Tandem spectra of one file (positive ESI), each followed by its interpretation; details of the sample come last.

{"spectrumId": "S1", "pepmass": 235.1689, "charge": "1+", "mz": [95.0854, 97.1010, 109.1011, 113.0597, 123.0440, 123.1169, 135.0807, 137.0598, 137.1324, 147.0805, 149.0601, 151.0756, 151.1483, 161.0965, 165.0912, 165.1641, 167.0699, 175.1119, 179.1070, 189.1279, 189.1642, 193.1227, 207.1023, 207.1744, 217.1224, 217.1593, 217.1960, 235.1695], "ab": [3, 3, 4, 5, 2, 3, 4, 3, 3, 2, 2, 10, 4, 3, 12, 2, 2, 3, 8, 2, 2, 4, 2, 3, 3, 5, 3, 100], "assignment": ["C7H11+", "C7H13+", "C8H13+", "C6H9O2+", "C7H7O2+", "C9H15+", "C9H11O+", "C8H9O2+", "C10H17+", "C10H11O+", "C9H9O2+", "C9H11O2+", "C11H19+", "C11H13O+", "C10H13O2+", "C12H21+", "", "C12H15O+", "C11H15O2+", "C13H17O+", "C14H21+", "C12H17O2+", "", "C14H23O+", "", "C15H21O+", "", "C15H23O2+ precursor"]}
Result: Ion formula C15H23O2+; adduct and structure open. Confidence 1.00. Elutes at 17.1 min.

{"spectrumId": "S2", "pepmass": 283.2631, "charge": "1+", "mz": [95.0854, 97.1010, 99.0804, 107.0854, 109.1012, 111.1168, 113.0962, 121.1012, 123.1169, 125.1325, 127.1118, 135.1170, 137.1327, 139.1117, 141.1276, 149.1326, 151.1482, 163.1486, 165.1640, 177.1639, 191.1798, 213.1278, 227.0835, 241.1590, 247.2423, 254.2482, 265.2531, 283.2632], "ab": [16, 8, 3, 3, 19, 6, 3, 9, 15, 2, 3, 8, 9, 3, 4, 9, 7, 7, 5, 5, 5, 4, 15, 3, 10, 3, 9, 100], "assignment": ["C7H11+", "C7H13+", "C6H11O+", "C8H11+", "C8H13+", "C8H15+", "C7H13O+", "C9H13+", "C9H15+", "C9H17+", "C8H15O+", "C10H15+", "C10H17+", "C9H15O+", "C9H17O+", "C11H17+", "C11H19+", "", "C12H21+", "", "", "", "", "", "C18H31+", "", "C18H33O+", "C18H35O2+ precursor"]}
Result: Likely formula C18H34O2 ([M+H]+, ion C18H35O2+). Confidence 0.92. Elutes at 17.2 min.

{"spectrumId": "S3", "pepmass": 267.2316, "charge": "1+", "mz": [95.0854, 97.1010, 98.9842, 109.1011, 111.1169, 113.0597, 121.1013, 123.0806, 123.1169, 137.0962, 137.1327, 141.0911, 151.1120, 151.1483, 155.1071, 161.1330, 165.1275, 165.1640, 179.1434, 183.1382, 191.1796, 193.1591, 197.1542, 211.1693, 221.2265, 231.2109, 249.2216, 267.2321], "ab": [22, 8, 7, 24, 7, 17, 6, 7, 26, 7, 34, 9, 7, 18, 8, 5, 15, 11, 14, 32, 8, 6, 5, 5, 11, 11, 42, 100], "assignment": ["C7H11+", "C7H13+", "", "C8H13+", "C8H15+", "C6H9O2+", "C9H13+", "C8H11O+", "C9H15+", "C9H13O+", "C10H17+", "C8H13O2+", "C10H15O+", "C11H19+", "C9H15O2+", "", "C11H17O+", "C12H21+", "C12H19O+", "C11H19O2+", "C14H23+", "C13H21O+", "C12H21O2+", "C13H23O2+", "C16H29+", "C17H27+", "C17H29O+", "C17H31O2+ precursor"]}
Result: Likely formula C17H30O2 ([M+H]+, ion C17H31O2+). Confidence 0.75. Elutes at 17.4 min.
Structure candidates for C17H30O2 [M+H]+, most likely first: 4-dodecyl-2-methyl-2H-furan-5-one, CCCCCCCCCCCCC1=CC(C)OC1=O: 0.22 | Capensifuranone, CCCC(C)CC(C)CC(C)C1OC(=O)C(C)=C1C: 0.07 | 2-heptyl-4-hexyl-2H-furan-5-one, CCCCCCCC1C=C(CCCCCC)C(=O)O1: 0.06 | none of these: 0.65

{"spectrumId": "S4", "pepmass": 341.2106, "charge": "1+", "mz": [107.0491, 123.1176, 133.0648, 135.0807, 138.1280, 149.0599, 149.0962, 151.0756, 161.0967, 163.1120, 171.1134, 173.0966, 175.1118, 177.0918, 179.1075, 185.1285, 191.1071, 191.1438, 201.1278, 219.1383, 257.1551, 284.2957, 298.3109, 299.3141, 312.3259, 313.3280, 323.2019, 341.2142], "ab": [9, 2, 2, 80, 8, 23, 9, 31, 4, 100, 4, 3, 5, 3, 4, 3, 5, 4, 13, 74, 2, 2, 64, 19, 5, 4, 4, 31], "assignment": ["C7H7O+", "", "", "C9H11O+", "", "C9H9O2+", "C10H13O+", "C9H11O2+", "", "C11H15O+", "", "", "C12H15O+", "", "C11H15O2+", "", "C12H15O2+", "", "C14H17O+", "C14H19O2+", "", "", "", "", "", "", "", "C22H29O3+ precursor"]}
Result: Ion formula C22H29O3+; adduct and structure open. Confidence 0.99. Elutes at 17.4 min.

{"spectrumId": "S5", "pepmass": 496.3397, "charge": "1+", "mz": [104.1069, 184.0735, 258.1104, 313.2741, 478.3297, 496.3403], "ab": [38, 100, 2, 3, 9, 21], "assignment": ["C5H14NO+", "C5H15NO4P+", "", "", "C24H49NO6P+", "C24H51NO7P+ precursor"]}
Result: [M+H]+ of LPC 16:0, C24H50NO7P (rule-based lipid annotation). Branching and the place of the chain on the backbone are not determined. Elutes at 17.5 min.

{"spectrumId": "S6", "pepmass": 273.2208, "charge": "1+", "mz": [109.1012, 121.1013, 127.1119, 133.1015, 135.0807, 145.1010, 147.1170, 149.0960, 149.1325, 159.1169, 161.1325, 167.1431, 173.1324, 175.1122, 189.1278, 191.1436, 199.1483, 203.1431, 213.1632, 215.1792, 217.1589, 229.1953, 231.1751, 231.2109, 245.2267, 255.1740, 255.2109, 273.2213], "ab": [2, 1, 2, 1, 1, 1, 10, 1, 1, 3, 1, 3, 1, 1, 2, 1, 2, 1, 1, 1, 4, 1, 1, 1, 2, 1, 9, 100], "assignment": ["C8H13+", "C9H13+", "C8H15O+", "C10H13+", "C9H11O+", "C11H13+", "C11H15+", "C10H13O+", "C11H17+", "C12H15+", "C12H17+", "C11H19O+", "C13H17+", "C12H15O+", "C13H17O+", "C13H19O+", "C15H19+", "C14H19O+", "C16H21+", "C16H23+", "C15H21O+", "C17H25+", "C16H23O+", "C17H27+", "C18H29+", "", "C19H27+", "C19H29O+ precursor"]}
Result: Ion formula C19H29O+; adduct and structure open. Confidence 1.00. Elutes at 17.6 min.

{"spectrumId": "S7", "pepmass": 370.2946, "charge": "1+", "mz": [106.0862, 119.0485, 121.0648, 123.1170, 133.0862, 135.0806, 136.0832, 139.0756, 147.0806, 149.0599, 150.0625, 163.1122, 165.0912, 181.0263, 183.1025, 209.1172, 227.1282, 248.1728, 291.2336, 309.2780, 317.2894, 335.2962, 352.3211], "ab": [22, 3, 57, 3, 24, 6, 3, 8, 5, 9, 6, 5, 75, 2, 3, 6, 100, 3, 2, 6, 3, 5, 7], "assignment": ["", "", "C8H9O+", "", "", "C9H11O+", "", "C8H11O2+", "C10H11O+", "C9H9O2+", "", "C11H15O+", "C10H13O2+", "", "", "", "C12H19O4+", "", "", "C20H37O2+", "", "", ""]}
Result: Ion formula C21H40NO4+; adduct and structure open. Confidence 0.97. Elutes at 17.8 min.

{"spectrumId": "S8", "pepmass": 626.4058, "charge": "1+", "mz": [107.0490, 133.0650, 135.0806, 163.1119, 173.0963, 189.1277, 191.1070, 235.1341, 253.1444, 255.2325, 285.1487, 309.2065, 341.2114], "ab": [6, 11, 100, 2, 25, 4, 4, 2, 4, 11, 23, 5, 50], "assignment": ["C7H7O+", "C9H9O+", "C9H11O+", "", "C12H13O+", "", "C12H15O2+", "", "C14H21O4+", "C16H31O2+", "C18H21O3+", "C18H29O4+", "C22H29O3+"]}
Result: Likely formula C37H52O7 ([M+NH4]+, ion C37H56NO7+). Likely class: Benzene and substituted derivatives. Confidence 0.94. Elutes at 17.9 min.

{"spectrumId": "S9", "pepmass": 323.2944, "charge": "1+", "mz": [95.0853, 97.1011, 99.0804, 109.1011, 111.1167, 113.0599, 121.1014, 123.0805, 123.1168, 135.1170, 137.1326, 139.1118, 141.1279, 149.1325, 151.1483, 153.1276, 163.1480, 165.1639, 177.1641, 179.1432, 191.1798, 265.2529, 267.1597, 281.2846, 287.2740, 305.2474, 305.2843, 323.2923], "ab": [20, 8, 5, 35, 11, 6, 11, 6, 49, 10, 16, 6, 5, 11, 16, 5, 12, 15, 8, 7, 10, 20, 7, 11, 8, 29, 24, 100], "assignment": ["C7H11+", "C7H13+", "C6H11O+", "C8H13+", "C8H15+", "C6H9O2+", "C9H13+", "C8H11O+", "C9H15+", "C10H15+", "C10H17+", "C9H15O+", "C9H17O+", "C11H17+", "C11H19+", "C10H17O+", "C12H19+", "C12H21+", "C13H21+", "C12H19O+", "C14H23+", "C18H33O+", "", "C19H37O+", "C21H35+", "", "C21H37O+", "C21H39O2+ precursor"]}
Result: Ion formula C21H39O2+; adduct and structure open. Confidence 0.99. Elutes at 18.1 min.

{"spectrumId": "S10", "pepmass": 522.3554, "charge": "1+", "mz": [104.1069, 184.0735, 258.1104, 339.2894, 504.3451, 522.3558], "ab": [39, 100, 3, 3, 10, 19], "assignment": ["C5H14NO+", "C5H15NO4P+", "", "", "C26H51NO6P+", "C26H53NO7P+ precursor"]}
Result: LPC 18:1, C26H52NO7P, [M+H]+; lysophosphatidylcholine by its class-specific fragments. Elutes at 18.2 min.

{"spectrumId": "S11", "pepmass": 281.2472, "charge": "1+", "mz": [95.0854, 97.1010, 109.1012, 111.1167, 113.0597, 121.1014, 123.0802, 123.1169, 127.0753, 137.0964, 137.1326, 141.0912, 149.1330, 151.1117, 151.1482, 155.1070, 165.1637, 169.1224, 179.1436, 183.1381, 197.1539, 207.1752, 235.2426, 245.2267, 246.2298, 263.2374, 264.2404, 281.2484], "ab": [10, 6, 15, 4, 11, 5, 4, 14, 4, 5, 12, 5, 4, 4, 11, 8, 6, 4, 5, 5, 5, 4, 10, 9, 9, 23, 15, 100], "assignment": ["C7H11+", "C7H13+", "C8H13+", "C8H15+", "C6H9O2+", "C9H13+", "C8H11O+", "C9H15+", "C7H11O2+", "C9H13O+", "C10H17+", "C8H13O2+", "C11H17+", "C10H15O+", "C11H19+", "C9H15O2+", "C12H21+", "C10H17O2+", "C12H19O+", "C11H19O2+", "C12H21O2+", "C14H23O+", "C17H31+", "C18H29+", "", "C18H31O+", "", "C18H33O2+ precursor"]}
Result: Ion formula C18H33O2+; adduct and structure open. Confidence 1.00. Elutes at 18.3 min.

{"spectrumId": "S12", "pepmass": 378.3363, "charge": "1+", "mz": [109.1013, 121.1010, 123.0803, 139.1129, 227.2007, 272.7978, 343.2242, 350.3421, 360.2994, 378.3322], "ab": [8, 4, 9, 5, 13, 4, 12, 6, 9, 100], "assignment": ["C8H13+", "C9H13+", "C8H11O+", "", "C14H27O2+", "", "", "C23H44NO+", "", ""]}
Result: Ion formula C24H44NO2+; adduct and structure open. Confidence 0.91. Elutes at 18.4 min.

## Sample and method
Sample origin: Homo sapiens
MS platform: LTQ Orbitrap Velos
Run details: treatment: mock infection; method: lipidomics, positive mode, HSS T3 column, LTQ Orbitrap Velos; extract: MPLEx chloroform phase (lipids); time: 24 h; material: primary human microvascular endothelial cells
Title: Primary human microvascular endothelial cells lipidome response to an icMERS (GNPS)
